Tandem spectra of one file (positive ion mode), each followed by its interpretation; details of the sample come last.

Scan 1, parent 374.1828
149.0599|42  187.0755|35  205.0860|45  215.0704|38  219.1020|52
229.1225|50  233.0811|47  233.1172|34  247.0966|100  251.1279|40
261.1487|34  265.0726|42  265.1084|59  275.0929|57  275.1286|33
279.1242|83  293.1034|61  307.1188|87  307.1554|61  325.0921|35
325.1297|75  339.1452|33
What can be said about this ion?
Ion C17H28NO8+, likely [M+NH4]+ of C17H24O8; structure open. Elutes at 254 s.
Peaks:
- m/z 339.1452 C17H23O7+ loss of H2O + NH3
- m/z 325.1297 C16H21O7+ loss of CH7NO
- m/z 307.1188 C16H19O6+ loss of CH9NO2
- m/z 293.1034 C15H17O6+ loss of C2H11NO2
- m/z 279.1242 C15H19O5+ loss of C2H9NO3
- m/z 275.1286 C16H19O4+ loss of CH9NO4
- m/z 275.0929 C15H15O5+ loss of C2H13NO3
- m/z 265.1084 C14H17O5+
- m/z 261.1487 C16H21O3+
- m/z 251.1279 C14H19O4+
- m/z 247.0966 C14H15O4+
- m/z 233.1172 C14H17O3+
- m/z 229.1225 C15H17O2+
- m/z 205.0860 C12H13O3+
- m/z 187.0755 C12H11O2+
- m/z 149.0599 C9H9O2+

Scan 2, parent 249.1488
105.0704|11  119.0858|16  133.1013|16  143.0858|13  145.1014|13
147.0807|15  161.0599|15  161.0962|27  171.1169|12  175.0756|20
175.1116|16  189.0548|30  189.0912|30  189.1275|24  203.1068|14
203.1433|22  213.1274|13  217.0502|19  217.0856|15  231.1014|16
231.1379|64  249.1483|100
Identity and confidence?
Ion formula C15H21O3+; adduct and structure open. Elutes at 254 s.
Peaks:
- m/z 249.1483 C15H21O3+ (precursor)
- m/z 231.1379 C15H19O2+ loss of H2O
- m/z 213.1274 C15H17O+ loss of 2 H2O
- m/z 203.1433 C14H19O+ loss of CH2O2
- m/z 203.1068 C13H15O2+ loss of C2H6O
- m/z 189.1275 C13H17O+ loss of C2H4O2
- m/z 189.0912 C12H13O2+ loss of C3H8O
- m/z 175.1116 C12H15O+ loss of C3H6O2
- m/z 175.0756 C11H11O2+ loss of C4H10O
- m/z 171.1169 C13H15+ loss of C2H6O3
- m/z 161.0962 C11H13O+ loss of C4H8O2
- m/z 161.0599 C10H9O2+ loss of C5H12O
- m/z 147.0807 C10H11O+
- m/z 145.1014 C11H13+
- m/z 143.0858 C11H11+
- m/z 133.1013 C10H13+
- m/z 119.0858 C9H11+
- m/z 105.0704 C8H9+

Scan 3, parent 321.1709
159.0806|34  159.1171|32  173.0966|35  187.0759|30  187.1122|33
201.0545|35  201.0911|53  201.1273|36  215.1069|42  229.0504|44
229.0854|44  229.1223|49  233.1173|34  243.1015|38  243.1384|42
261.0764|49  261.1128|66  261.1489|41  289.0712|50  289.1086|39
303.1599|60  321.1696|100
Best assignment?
Ion formula C18H25O5+; adduct and structure open. Elutes at 254 s.
Peaks:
- m/z 321.1696 C18H25O5+ (precursor)
- m/z 303.1599 C18H23O4+ loss of H2O
- m/z 261.1489 C16H21O3+ loss of C2H4O2
- m/z 261.1128 C15H17O4+ loss of C3H8O
- m/z 243.1384 C16H19O2+ loss of C2H6O3
- m/z 243.1015 C15H15O3+ loss of C3H10O2
- m/z 233.1173 C14H17O3+ loss of C4H8O2
- m/z 229.1223 C15H17O2+ loss of C3H8O3
- m/z 215.1069 C14H15O2+
- m/z 201.1273 C14H17O+
- m/z 201.0911 C13H13O2+
- m/z 187.1122 C13H15O+
- m/z 187.0759 C12H11O2+
- m/z 173.0966 C12H13O+
- m/z 159.1171 C12H15+
- m/z 159.0806 C11H11O+

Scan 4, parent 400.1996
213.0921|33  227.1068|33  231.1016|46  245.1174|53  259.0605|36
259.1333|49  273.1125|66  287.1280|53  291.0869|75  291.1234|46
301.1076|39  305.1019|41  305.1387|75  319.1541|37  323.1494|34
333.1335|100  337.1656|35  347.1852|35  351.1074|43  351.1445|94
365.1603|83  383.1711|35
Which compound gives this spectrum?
Ion C19H30NO8+, likely [M+NH4]+ of C19H26O8; structure open. Elutes at 255 s.
Peaks:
- m/z 383.1711 C19H27O8+ loss of NH3
- m/z 365.1603 C19H25O7+ loss of H2O + NH3
- m/z 351.1445 C18H23O7+ loss of CH7NO
- m/z 337.1656 C18H25O6+ loss of CH5NO2
- m/z 333.1335 C18H21O6+ loss of CH9NO2
- m/z 323.1494 C17H23O6+ loss of C2H7NO2
- m/z 319.1541 C18H23O5+ loss of CH7NO3
- m/z 305.1387 C17H21O5+ loss of C2H9NO3
- m/z 305.1019 C16H17O6+ loss of C3H13NO2
- m/z 301.1076 C17H17O5+ loss of C2H13NO3
- m/z 291.1234 C16H19O5+
- m/z 287.1280 C17H19O4+
- m/z 273.1125 C16H17O4+
- m/z 259.1333 C16H19O3+
- m/z 213.0921 C14H13O2+

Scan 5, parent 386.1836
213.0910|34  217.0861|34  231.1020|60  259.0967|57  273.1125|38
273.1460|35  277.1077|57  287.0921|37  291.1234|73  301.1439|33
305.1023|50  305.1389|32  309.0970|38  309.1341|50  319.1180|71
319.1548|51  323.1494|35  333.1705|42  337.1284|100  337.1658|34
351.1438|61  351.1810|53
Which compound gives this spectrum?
Ion C18H28NO8+, likely [M+NH4]+ of C18H24O8; structure open. Elutes at 256 s.
Peaks:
- m/z 351.1438 C18H23O7+ loss of H2O + NH3
- m/z 337.1284 C17H21O7+ loss of CH7NO
- m/z 323.1494 C17H23O6+ loss of CH5NO2
- m/z 319.1180 C17H19O6+ loss of CH9NO2
- m/z 309.1341 C16H21O6+ loss of C2H7NO2
- m/z 309.0970 C15H17O7+ loss of C3H11NO
- m/z 305.1389 C17H21O5+ loss of CH7NO3
- m/z 305.1023 C16H17O6+ loss of C2H11NO2
- m/z 291.1234 C16H19O5+ loss of C2H9NO3
- m/z 287.0921 C16H15O5+ loss of C2H13NO3
- m/z 277.1077 C15H17O5+
- m/z 273.1125 C16H17O4+
- m/z 259.0967 C15H15O4+

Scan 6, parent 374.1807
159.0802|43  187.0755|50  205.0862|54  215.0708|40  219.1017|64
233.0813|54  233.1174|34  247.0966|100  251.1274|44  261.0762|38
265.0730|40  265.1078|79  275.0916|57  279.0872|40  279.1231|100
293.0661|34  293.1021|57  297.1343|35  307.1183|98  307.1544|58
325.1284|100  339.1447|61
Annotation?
Ion C17H28NO8+, likely [M+NH4]+ of C17H24O8; structure open. Elutes at 256 s.
Peaks:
- m/z 339.1447 C17H23O7+ loss of H2O + NH3
- m/z 325.1284 C16H21O7+ loss of CH7NO
- m/z 307.1183 C16H19O6+ loss of CH9NO2
- m/z 297.1343 C15H21O6+ loss of C2H7NO2
- m/z 293.1021 C15H17O6+ loss of C2H11NO2
- m/z 279.1231 C15H19O5+ loss of C2H9NO3
- m/z 279.0872 C14H15O6+ loss of C3H13NO2
- m/z 275.0916 C15H15O5+ loss of C2H13NO3
- m/z 265.1078 C14H17O5+
- m/z 261.0762 C14H13O5+
- m/z 251.1274 C14H19O4+
- m/z 247.0966 C14H15O4+
- m/z 233.1174 C14H17O3+
- m/z 205.0862 C12H13O3+
- m/z 187.0755 C12H11O2+
- m/z 159.0802 C11H11O+

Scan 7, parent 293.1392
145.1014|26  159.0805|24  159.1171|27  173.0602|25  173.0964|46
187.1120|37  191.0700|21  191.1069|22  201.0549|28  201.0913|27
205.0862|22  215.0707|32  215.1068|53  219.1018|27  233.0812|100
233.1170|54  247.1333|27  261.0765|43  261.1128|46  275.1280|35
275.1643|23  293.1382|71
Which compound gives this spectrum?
Ion formula C16H21O5+; adduct and structure open. Elutes at 257 s.
Peaks:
- m/z 293.1382 C16H21O5+ (precursor)
- m/z 275.1280 C16H19O4+ loss of H2O
- m/z 261.1128 C15H17O4+ loss of CH4O
- m/z 247.1333 C15H19O3+ loss of CH2O2
- m/z 233.1170 C14H17O3+ loss of C2H4O2
- m/z 233.0812 C13H13O4+ loss of C3H8O
- m/z 219.1018 C13H15O3+ loss of C3H6O2
- m/z 215.1068 C14H15O2+ loss of C2H6O3
- m/z 215.0707 C13H11O3+ loss of C3H10O2
- m/z 205.0862 C12H13O3+ loss of C4H8O2
- m/z 201.0913 C13H13O2+ loss of C3H8O3
- m/z 191.1069 C12H15O2+
- m/z 191.0700 C11H11O3+
- m/z 187.1120 C13H15O+
- m/z 173.0964 C12H13O+
- m/z 173.0602 C11H9O2+
- m/z 159.1171 C12H15+
- m/z 159.0805 C11H11O+
- m/z 145.1014 C11H13+

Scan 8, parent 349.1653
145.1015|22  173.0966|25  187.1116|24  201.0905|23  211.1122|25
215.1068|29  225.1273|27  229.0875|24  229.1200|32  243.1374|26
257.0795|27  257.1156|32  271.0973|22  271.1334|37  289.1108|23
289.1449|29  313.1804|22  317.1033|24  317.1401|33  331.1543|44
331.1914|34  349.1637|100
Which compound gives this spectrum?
Ion formula C19H25O6+; adduct and structure open. Elutes at 258 s.
Peaks:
- m/z 349.1637 C19H25O6+ (precursor)
- m/z 331.1543 C19H23O5+ loss of H2O
- m/z 317.1401 C18H21O5+ loss of CH4O
- m/z 289.1449 C17H21O4+ loss of C2H4O2
- m/z 271.1334 C17H19O3+ loss of C2H6O3
- m/z 271.0973 C16H15O4+ loss of C3H10O2
- m/z 243.1374 C16H19O2+
- m/z 229.0875 C14H13O3+
- m/z 225.1273 C16H17O+
- m/z 215.1068 C14H15O2+
- m/z 211.1122 C15H15O+
- m/z 201.0905 C13H13O2+
- m/z 187.1116 C13H15O+
- m/z 173.0966 C12H13O+
- m/z 145.1015 C11H13+

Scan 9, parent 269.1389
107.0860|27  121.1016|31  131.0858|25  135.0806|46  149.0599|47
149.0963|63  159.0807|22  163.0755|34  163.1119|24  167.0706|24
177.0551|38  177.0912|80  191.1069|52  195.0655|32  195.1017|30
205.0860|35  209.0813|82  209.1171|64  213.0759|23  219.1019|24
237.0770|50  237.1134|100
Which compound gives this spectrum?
Ion formula C14H21O5+; adduct and structure open. Elutes at 259 s.
Peaks:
- m/z 237.1134 C13H17O4+ loss of CH4O
- m/z 219.1019 C13H15O3+ loss of CH6O2
- m/z 213.0759 C10H13O5+ loss of C4H8
- m/z 209.1171 C12H17O3+ loss of C2H4O2
- m/z 209.0813 C11H13O4+ loss of C3H8O
- m/z 205.0860 C12H13O3+ loss of C2H8O2
- m/z 195.1017 C11H15O3+ loss of C3H6O2
- m/z 195.0655 C10H11O4+ loss of C4H10O
- m/z 191.1069 C12H15O2+ loss of C2H6O3
- m/z 177.0912 C11H13O2+ loss of C3H8O3
- m/z 167.0706 C9H11O3+
- m/z 163.1119 C11H15O+
- m/z 163.0755 C10H11O2+
- m/z 159.0807 C11H11O+
- m/z 149.0963 C10H13O+
- m/z 149.0599 C9H9O2+
- m/z 135.0806 C9H11O+
- m/z 131.0858 C10H11+
- m/z 121.1016 C9H13+
- m/z 107.0860 C8H11+

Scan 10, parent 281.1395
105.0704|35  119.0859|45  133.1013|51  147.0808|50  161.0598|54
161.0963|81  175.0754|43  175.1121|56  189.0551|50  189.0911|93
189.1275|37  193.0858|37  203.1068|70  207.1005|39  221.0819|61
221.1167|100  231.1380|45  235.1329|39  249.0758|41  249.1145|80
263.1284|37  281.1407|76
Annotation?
Ion formula C15H21O5+; adduct and structure open. Elutes at 260 s.
Peaks:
- m/z 281.1407 C15H21O5+ (precursor)
- m/z 263.1284 C15H19O4+ loss of H2O
- m/z 249.1145 C14H17O4+ loss of CH4O
- m/z 235.1329 C14H19O3+ loss of CH2O2
- m/z 221.1167 C13H17O3+ loss of C2H4O2
- m/z 221.0819 C12H13O4+ loss of C3H8O
- m/z 203.1068 C13H15O2+ loss of C2H6O3
- m/z 193.0858 C11H13O3+ loss of C4H8O2
- m/z 189.1275 C13H17O+ loss of C2H4O4
- m/z 189.0911 C12H13O2+ loss of C3H8O3
- m/z 175.1121 C12H15O+
- m/z 175.0754 C11H11O2+
- m/z 161.0963 C11H13O+
- m/z 161.0598 C10H9O2+
- m/z 147.0808 C10H11O+
- m/z 133.1013 C10H13+
- m/z 119.0859 C9H11+
- m/z 105.0704 C8H9+

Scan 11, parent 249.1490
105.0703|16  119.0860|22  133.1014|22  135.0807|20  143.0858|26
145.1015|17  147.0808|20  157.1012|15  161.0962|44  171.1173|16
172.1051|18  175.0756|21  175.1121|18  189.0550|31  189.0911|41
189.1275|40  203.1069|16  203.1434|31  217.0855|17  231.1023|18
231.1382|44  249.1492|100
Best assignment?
Ion formula C15H21O3+; adduct and structure open. Elutes at 260 s.
Peaks:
- m/z 249.1492 C15H21O3+ (precursor)
- m/z 231.1382 C15H19O2+ loss of H2O
- m/z 203.1434 C14H19O+ loss of CH2O2
- m/z 203.1069 C13H15O2+ loss of C2H6O
- m/z 189.1275 C13H17O+ loss of C2H4O2
- m/z 189.0911 C12H13O2+ loss of C3H8O
- m/z 175.1121 C12H15O+ loss of C3H6O2
- m/z 175.0756 C11H11O2+ loss of C4H10O
- m/z 171.1173 C13H15+ loss of C2H6O3
- m/z 161.0962 C11H13O+ loss of C4H8O2
- m/z 157.1012 C12H13+ loss of C3H8O3
- m/z 147.0808 C10H11O+
- m/z 145.1015 C11H13+
- m/z 143.0858 C11H11+
- m/z 135.0807 C9H11O+
- m/z 133.1014 C10H13+
- m/z 119.0860 C9H11+
- m/z 105.0703 C8H9+

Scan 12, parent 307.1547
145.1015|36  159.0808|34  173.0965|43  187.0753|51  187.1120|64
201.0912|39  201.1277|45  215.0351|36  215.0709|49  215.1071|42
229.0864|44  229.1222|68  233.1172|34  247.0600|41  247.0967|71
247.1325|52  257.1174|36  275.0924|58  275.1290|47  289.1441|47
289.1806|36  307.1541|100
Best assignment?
Ion formula C17H23O5+; adduct and structure open. Elutes at 260 s.
Peaks:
- m/z 307.1541 C17H23O5+ (precursor)
- m/z 289.1441 C17H21O4+ loss of H2O
- m/z 275.1290 C16H19O4+ loss of CH4O
- m/z 257.1174 C16H17O3+ loss of CH6O2
- m/z 247.1325 C15H19O3+ loss of C2H4O2
- m/z 247.0967 C14H15O4+ loss of C3H8O
- m/z 233.1172 C14H17O3+ loss of C3H6O2
- m/z 229.1222 C15H17O2+ loss of C2H6O3
- m/z 229.0864 C14H13O3+ loss of C3H10O2
- m/z 215.1071 C14H15O2+ loss of C3H8O3
- m/z 201.1277 C14H17O+
- m/z 201.0912 C13H13O2+
- m/z 187.1120 C13H15O+
- m/z 187.0753 C12H11O2+
- m/z 173.0965 C12H13O+
- m/z 159.0808 C11H11O+
- m/z 145.1015 C11H13+

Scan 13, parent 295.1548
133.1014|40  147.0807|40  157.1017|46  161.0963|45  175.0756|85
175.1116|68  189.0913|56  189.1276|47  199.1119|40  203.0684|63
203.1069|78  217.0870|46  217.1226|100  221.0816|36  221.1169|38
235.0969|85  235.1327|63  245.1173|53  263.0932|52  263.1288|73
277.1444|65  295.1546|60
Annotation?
Ion formula C16H23O5+; adduct and structure open. Elutes at 262 s.
Peaks:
- m/z 295.1546 C16H23O5+ (precursor)
- m/z 277.1444 C16H21O4+ loss of H2O
- m/z 263.1288 C15H19O4+ loss of CH4O
- m/z 245.1173 C15H17O3+ loss of CH6O2
- m/z 235.1327 C14H19O3+ loss of C2H4O2
- m/z 235.0969 C13H15O4+ loss of C3H8O
- m/z 221.1169 C13H17O3+ loss of C3H6O2
- m/z 221.0816 C12H13O4+ loss of C4H10O
- m/z 217.1226 C14H17O2+ loss of C2H6O3
- m/z 217.0870 C13H13O3+ loss of C3H10O2
- m/z 203.1069 C13H15O2+ loss of C3H8O3
- m/z 199.1119 C14H15O+ loss of C2H8O4
- m/z 189.1276 C13H17O+
- m/z 189.0913 C12H13O2+
- m/z 175.1116 C12H15O+
- m/z 175.0756 C11H11O2+
- m/z 161.0963 C11H13O+
- m/z 157.1017 C12H13+
- m/z 147.0807 C10H11O+
- m/z 133.1014 C10H13+

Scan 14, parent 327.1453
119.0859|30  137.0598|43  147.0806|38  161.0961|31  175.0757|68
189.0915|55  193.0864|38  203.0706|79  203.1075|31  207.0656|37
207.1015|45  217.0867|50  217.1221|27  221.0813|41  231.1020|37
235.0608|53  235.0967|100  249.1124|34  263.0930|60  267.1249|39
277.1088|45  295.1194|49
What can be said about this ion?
Ion C16H23O7+, likely [M+H]+ of C16H22O7; structure open. Elutes at 263 s.
Peaks:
- m/z 295.1194 C15H19O6+ loss of CH4O
- m/z 277.1088 C15H17O5+ loss of CH6O2
- m/z 267.1249 C14H19O5+ loss of C2H4O2
- m/z 263.0930 C14H15O5+ loss of C2H8O2
- m/z 249.1124 C14H17O4+ loss of C2H6O3
- m/z 235.0967 C13H15O4+ loss of C3H8O3
- m/z 231.1020 C14H15O3+ loss of C2H8O4
- m/z 221.0813 C12H13O4+
- m/z 217.1221 C14H17O2+
- m/z 217.0867 C13H13O3+
- m/z 207.1015 C12H15O3+
- m/z 207.0656 C11H11O4+
- m/z 203.1075 C13H15O2+
- m/z 193.0864 C11H13O3+
- m/z 189.0915 C12H13O2+
- m/z 175.0757 C11H11O2+
- m/z 161.0961 C11H13O+
- m/z 147.0806 C10H11O+
- m/z 137.0598 C8H9O2+
- m/z 119.0859 C9H11+

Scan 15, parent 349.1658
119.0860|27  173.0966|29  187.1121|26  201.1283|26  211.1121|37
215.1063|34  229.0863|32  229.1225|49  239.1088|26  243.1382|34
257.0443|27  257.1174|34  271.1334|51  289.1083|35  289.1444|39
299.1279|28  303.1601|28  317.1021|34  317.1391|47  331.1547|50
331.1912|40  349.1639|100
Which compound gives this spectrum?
Ion formula C19H25O6+; adduct and structure open. Elutes at 264 s.
Peaks:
- m/z 349.1639 C19H25O6+ (precursor)
- m/z 331.1547 C19H23O5+ loss of H2O
- m/z 317.1391 C18H21O5+ loss of CH4O
- m/z 303.1601 C18H23O4+ loss of CH2O2
- m/z 299.1279 C18H19O4+ loss of CH6O2
- m/z 289.1444 C17H21O4+ loss of C2H4O2
- m/z 289.1083 C16H17O5+ loss of C3H8O
- m/z 271.1334 C17H19O3+ loss of C2H6O3
- m/z 257.1174 C16H17O3+ loss of C3H8O3
- m/z 243.1382 C16H19O2+
- m/z 239.1088 C16H15O2+
- m/z 229.1225 C15H17O2+
- m/z 229.0863 C14H13O3+
- m/z 215.1063 C14H15O2+
- m/z 211.1121 C15H15O+
- m/z 201.1283 C14H17O+
- m/z 187.1121 C13H15O+
- m/z 173.0966 C12H13O+
- m/z 119.0860 C9H11+

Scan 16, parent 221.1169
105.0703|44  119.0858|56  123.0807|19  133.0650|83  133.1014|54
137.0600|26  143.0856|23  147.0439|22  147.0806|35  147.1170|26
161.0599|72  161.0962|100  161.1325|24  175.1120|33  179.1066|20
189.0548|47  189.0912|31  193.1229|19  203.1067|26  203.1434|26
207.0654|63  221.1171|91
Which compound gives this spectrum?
Ion formula C13H17O3+; adduct and structure open. Elutes at 265 s.
Peaks:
- m/z 221.1171 C13H17O3+ (precursor)
- m/z 203.1067 C13H15O2+ loss of H2O
- m/z 193.1229 C12H17O2+ loss of CO
- m/z 189.0912 C12H13O2+ loss of CH4O
- m/z 179.1066 C11H15O2+ loss of C2H2O
- m/z 175.1120 C12H15O+ loss of CH2O2
- m/z 161.0962 C11H13O+ loss of C2H4O2
- m/z 161.0599 C10H9O2+ loss of C3H8O
- m/z 147.1170 C11H15+ loss of C2H2O3
- m/z 147.0806 C10H11O+ loss of C3H6O2
- m/z 147.0439 C9H7O2+ loss of C4H10O
- m/z 143.0856 C11H11+ loss of C2H6O3
- m/z 137.0600 C8H9O2+ loss of C5H8O
- m/z 133.1014 C10H13+ loss of C3H4O3
- m/z 133.0650 C9H9O+ loss of C4H8O2
- m/z 123.0807 C8H11O+ loss of C5H6O2
- m/z 119.0858 C9H11+
- m/z 105.0703 C8H9+

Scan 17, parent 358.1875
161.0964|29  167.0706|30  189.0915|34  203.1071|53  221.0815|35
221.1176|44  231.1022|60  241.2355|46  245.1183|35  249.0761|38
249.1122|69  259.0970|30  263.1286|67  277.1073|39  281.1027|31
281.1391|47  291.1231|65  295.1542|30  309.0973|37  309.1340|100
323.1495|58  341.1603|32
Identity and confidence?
Ion C17H28NO7+, likely [M+NH4]+ of C17H24O7; structure open. Class: Prenol lipids. Elutes at 266 s.
Peaks:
- m/z 341.1603 C17H25O7+ loss of NH3
- m/z 323.1495 C17H23O6+ loss of H2O + NH3
- m/z 309.1340 C16H21O6+ loss of CH7NO
- m/z 295.1542 C16H23O5+ loss of CH5NO2
- m/z 291.1231 C16H19O5+ loss of CH9NO2
- m/z 281.1391 C15H21O5+ loss of C2H7NO2
- m/z 281.1027 C14H17O6+ loss of C3H11NO
- m/z 277.1073 C15H17O5+ loss of C2H11NO2
- m/z 263.1286 C15H19O4+ loss of C2H9NO3
- m/z 259.0970 C15H15O4+ loss of C2H13NO3
- m/z 249.1122 C14H17O4+
- m/z 245.1183 C15H17O3+
- m/z 231.1022 C14H15O3+
- m/z 221.1176 C13H17O3+
- m/z 189.0915 C12H13O2+
- m/z 167.0706 C9H11O3+
- m/z 161.0964 C11H13O+

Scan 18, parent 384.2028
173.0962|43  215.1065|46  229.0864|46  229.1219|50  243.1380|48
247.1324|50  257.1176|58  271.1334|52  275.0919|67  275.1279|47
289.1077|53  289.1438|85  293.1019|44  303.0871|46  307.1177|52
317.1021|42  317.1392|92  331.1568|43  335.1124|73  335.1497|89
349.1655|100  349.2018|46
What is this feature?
Ion C19H30NO7+, likely [M+NH4]+ of C19H26O7; structure open. Elutes at 266 s.
Peaks:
- m/z 349.1655 C19H25O6+ loss of H2O + NH3
- m/z 335.1497 C18H23O6+ loss of CH7NO
- m/z 331.1568 C19H23O5+ loss of 2 H2O + NH3
- m/z 317.1392 C18H21O5+ loss of CH9NO2
- m/z 307.1177 C16H19O6+ loss of C3H11NO
- m/z 289.1438 C17H21O4+ loss of C2H9NO3
- m/z 289.1077 C16H17O5+ loss of C3H13NO2
- m/z 275.1279 C16H19O4+
- m/z 271.1334 C17H19O3+
- m/z 257.1176 C16H17O3+
- m/z 247.1324 C15H19O3+
- m/z 243.1380 C16H19O2+
- m/z 173.0962 C12H13O+

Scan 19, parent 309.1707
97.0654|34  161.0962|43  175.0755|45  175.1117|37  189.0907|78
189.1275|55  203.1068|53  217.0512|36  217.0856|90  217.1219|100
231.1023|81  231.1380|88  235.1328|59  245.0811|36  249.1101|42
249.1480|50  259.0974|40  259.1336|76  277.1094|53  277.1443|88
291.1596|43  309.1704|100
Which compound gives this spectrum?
Ion formula C17H25O5+; adduct and structure open. Elutes at 266 s.
Peaks:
- m/z 309.1704 C17H25O5+ (precursor)
- m/z 291.1596 C17H23O4+ loss of H2O
- m/z 277.1443 C16H21O4+ loss of CH4O
- m/z 259.1336 C16H19O3+ loss of CH6O2
- m/z 249.1480 C15H21O3+ loss of C2H4O2
- m/z 235.1328 C14H19O3+ loss of C3H6O2
- m/z 231.1380 C15H19O2+ loss of C2H6O3
- m/z 231.1023 C14H15O3+ loss of C3H10O2
- m/z 217.1219 C14H17O2+ loss of C3H8O3
- m/z 203.1068 C13H15O2+
- m/z 189.1275 C13H17O+
- m/z 189.0907 C12H13O2+
- m/z 175.1117 C12H15O+
- m/z 175.0755 C11H11O2+
- m/z 161.0962 C11H13O+
- m/z 97.0654 C6H9O+

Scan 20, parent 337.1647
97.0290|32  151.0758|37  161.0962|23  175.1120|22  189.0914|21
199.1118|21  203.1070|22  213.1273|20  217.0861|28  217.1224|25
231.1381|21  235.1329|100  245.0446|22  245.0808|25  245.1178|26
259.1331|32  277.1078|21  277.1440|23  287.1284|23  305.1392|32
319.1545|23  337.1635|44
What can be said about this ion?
Ion formula C18H25O6+; adduct and structure open. Elutes at 267 s.
Peaks:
- m/z 337.1635 C18H25O6+ (precursor)
- m/z 319.1545 C18H23O5+ loss of H2O
- m/z 305.1392 C17H21O5+ loss of CH4O
- m/z 287.1284 C17H19O4+ loss of CH6O2
- m/z 277.1440 C16H21O4+ loss of C2H4O2
- m/z 277.1078 C15H17O5+ loss of C3H8O
- m/z 259.1331 C16H19O3+ loss of C2H6O3
- m/z 245.1178 C15H17O3+ loss of C3H8O3
- m/z 235.1329 C14H19O3+
- m/z 231.1381 C15H19O2+
- m/z 217.1224 C14H17O2+
- m/z 217.0861 C13H13O3+
- m/z 213.1273 C15H17O+
- m/z 203.1070 C13H15O2+
- m/z 199.1118 C14H15O+
- m/z 189.0914 C12H13O2+
- m/z 175.1120 C12H15O+
- m/z 161.0962 C11H13O+
- m/z 151.0758 C9H11O2+
- m/z 97.0290 C5H5O2+

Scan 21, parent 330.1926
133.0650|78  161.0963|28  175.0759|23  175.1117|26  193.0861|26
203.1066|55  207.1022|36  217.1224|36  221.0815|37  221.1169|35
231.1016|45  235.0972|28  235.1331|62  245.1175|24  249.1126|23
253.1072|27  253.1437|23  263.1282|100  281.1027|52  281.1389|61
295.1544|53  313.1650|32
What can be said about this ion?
Ion C16H28NO6+, likely [M+NH4]+ of C16H24O6; structure open. Elutes at 268 s.
Peaks:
- m/z 313.1650 C16H25O6+ loss of NH3
- m/z 295.1544 C16H23O5+ loss of H2O + NH3
- m/z 281.1389 C15H21O5+ loss of CH7NO
- m/z 263.1282 C15H19O4+ loss of CH9NO2
- m/z 253.1437 C14H21O4+ loss of C2H7NO2
- m/z 253.1072 C13H17O5+ loss of C3H11NO
- m/z 249.1126 C14H17O4+ loss of C2H11NO2
- m/z 245.1175 C15H17O3+ loss of CH11NO3
- m/z 235.1331 C14H19O3+ loss of C2H9NO3
- m/z 235.0972 C13H15O4+ loss of C3H13NO2
- m/z 231.1016 C14H15O3+ loss of C2H13NO3
- m/z 221.1169 C13H17O3+
- m/z 217.1224 C14H17O2+
- m/z 203.1066 C13H15O2+
- m/z 175.1117 C12H15O+
- m/z 175.0759 C11H11O2+
- m/z 161.0963 C11H13O+
- m/z 133.0650 C9H9O+

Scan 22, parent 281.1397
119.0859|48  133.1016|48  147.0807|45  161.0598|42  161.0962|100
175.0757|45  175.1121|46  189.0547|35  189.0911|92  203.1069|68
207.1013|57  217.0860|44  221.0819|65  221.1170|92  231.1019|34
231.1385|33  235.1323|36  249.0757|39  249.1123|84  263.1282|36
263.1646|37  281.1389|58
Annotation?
Ion formula C15H21O5+; adduct and structure open. Elutes at 268 s.
Peaks:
- m/z 281.1389 C15H21O5+ (precursor)
- m/z 263.1282 C15H19O4+ loss of H2O
- m/z 249.1123 C14H17O4+ loss of CH4O
- m/z 235.1323 C14H19O3+ loss of CH2O2
- m/z 231.1019 C14H15O3+ loss of CH6O2
- m/z 221.1170 C13H17O3+ loss of C2H4O2
- m/z 221.0819 C12H13O4+ loss of C3H8O
- m/z 217.0860 C13H13O3+ loss of C2H8O2
- m/z 207.1013 C12H15O3+ loss of C3H6O2
- m/z 203.1069 C13H15O2+ loss of C2H6O3
- m/z 189.0911 C12H13O2+ loss of C3H8O3
- m/z 175.1121 C12H15O+
- m/z 175.0757 C11H11O2+
- m/z 161.0962 C11H13O+
- m/z 161.0598 C10H9O2+
- m/z 147.0807 C10H11O+
- m/z 133.1016 C10H13+
- m/z 119.0859 C9H11+

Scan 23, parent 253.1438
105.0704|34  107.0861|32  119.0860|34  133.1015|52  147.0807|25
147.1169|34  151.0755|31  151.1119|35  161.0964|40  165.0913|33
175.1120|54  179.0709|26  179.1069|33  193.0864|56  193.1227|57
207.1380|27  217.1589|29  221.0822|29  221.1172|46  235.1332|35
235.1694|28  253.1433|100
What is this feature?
Ion formula C14H21O4+; adduct and structure open. Elutes at 269 s.
Peaks:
- m/z 253.1433 C14H21O4+ (precursor)
- m/z 235.1332 C14H19O3+ loss of H2O
- m/z 221.1172 C13H17O3+ loss of CH4O
- m/z 207.1380 C13H19O2+ loss of CH2O2
- m/z 193.1227 C12H17O2+ loss of C2H4O2
- m/z 193.0864 C11H13O3+ loss of C3H8O
- m/z 179.1069 C11H15O2+ loss of C3H6O2
- m/z 179.0709 C10H11O3+ loss of C4H10O
- m/z 175.1120 C12H15O+ loss of C2H6O3
- m/z 165.0913 C10H13O2+ loss of C4H8O2
- m/z 161.0964 C11H13O+ loss of C3H8O3
- m/z 151.1119 C10H15O+
- m/z 151.0755 C9H11O2+
- m/z 147.1169 C11H15+
- m/z 147.0807 C10H11O+
- m/z 133.1015 C10H13+
- m/z 119.0860 C9H11+
- m/z 107.0861 C8H11+
- m/z 105.0704 C8H9+

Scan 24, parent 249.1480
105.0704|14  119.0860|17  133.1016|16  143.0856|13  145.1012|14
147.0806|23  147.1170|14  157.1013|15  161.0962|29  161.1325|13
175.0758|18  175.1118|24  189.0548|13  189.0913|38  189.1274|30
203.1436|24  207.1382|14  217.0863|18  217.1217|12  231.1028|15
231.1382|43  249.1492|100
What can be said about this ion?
Ion formula C15H21O3+; adduct and structure open. Elutes at 270 s.
Peaks:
- m/z 249.1492 C15H21O3+ (precursor)
- m/z 231.1382 C15H19O2+ loss of H2O
- m/z 217.1217 C14H17O2+ loss of CH4O
- m/z 207.1382 C13H19O2+ loss of C2H2O
- m/z 203.1436 C14H19O+ loss of CH2O2
- m/z 189.1274 C13H17O+ loss of C2H4O2
- m/z 189.0913 C12H13O2+ loss of C3H8O
- m/z 175.1118 C12H15O+ loss of C3H6O2
- m/z 175.0758 C11H11O2+ loss of C4H10O
- m/z 161.1325 C12H17+ loss of C3H4O3
- m/z 161.0962 C11H13O+ loss of C4H8O2
- m/z 157.1013 C12H13+ loss of C3H8O3
- m/z 147.1170 C11H15+
- m/z 147.0806 C10H11O+
- m/z 145.1012 C11H13+
- m/z 143.0856 C11H11+
- m/z 133.1016 C10H13+
- m/z 119.0860 C9H11+
- m/z 105.0704 C8H9+

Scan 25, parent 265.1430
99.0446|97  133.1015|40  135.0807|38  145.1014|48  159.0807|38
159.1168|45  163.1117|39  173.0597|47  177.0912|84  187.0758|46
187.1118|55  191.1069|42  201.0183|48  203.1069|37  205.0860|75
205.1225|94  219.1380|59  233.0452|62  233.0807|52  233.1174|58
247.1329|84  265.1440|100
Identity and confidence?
Ion formula C15H21O4+; adduct and structure open. Elutes at 270 s.
Peaks:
- m/z 265.1440 C15H21O4+ (precursor)
- m/z 247.1329 C15H19O3+ loss of H2O
- m/z 233.1174 C14H17O3+ loss of CH4O
- m/z 219.1380 C14H19O2+ loss of CH2O2
- m/z 205.1225 C13H17O2+ loss of C2H4O2
- m/z 205.0860 C12H13O3+ loss of C3H8O
- m/z 203.1069 C13H15O2+ loss of C2H6O2
- m/z 191.1069 C12H15O2+ loss of C3H6O2
- m/z 187.1118 C13H15O+ loss of C2H6O3
- m/z 187.0758 C12H11O2+ loss of C3H10O2
- m/z 177.0912 C11H13O2+ loss of C4H8O2
- m/z 163.1117 C11H15O+
- m/z 159.1168 C12H15+
- m/z 159.0807 C11H11O+
- m/z 145.1014 C11H13+
- m/z 135.0807 C9H11O+
- m/z 133.1015 C10H13+
- m/z 99.0446 C5H7O2+

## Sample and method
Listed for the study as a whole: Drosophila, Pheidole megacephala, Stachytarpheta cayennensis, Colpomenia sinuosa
Acquired on: Q Exactive
Extract: methanol (100%)
Material: seawater dissolved organic matter
Method: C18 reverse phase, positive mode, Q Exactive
Latitude and longitude as deposited: 21.64 N, 158.06 W
Study: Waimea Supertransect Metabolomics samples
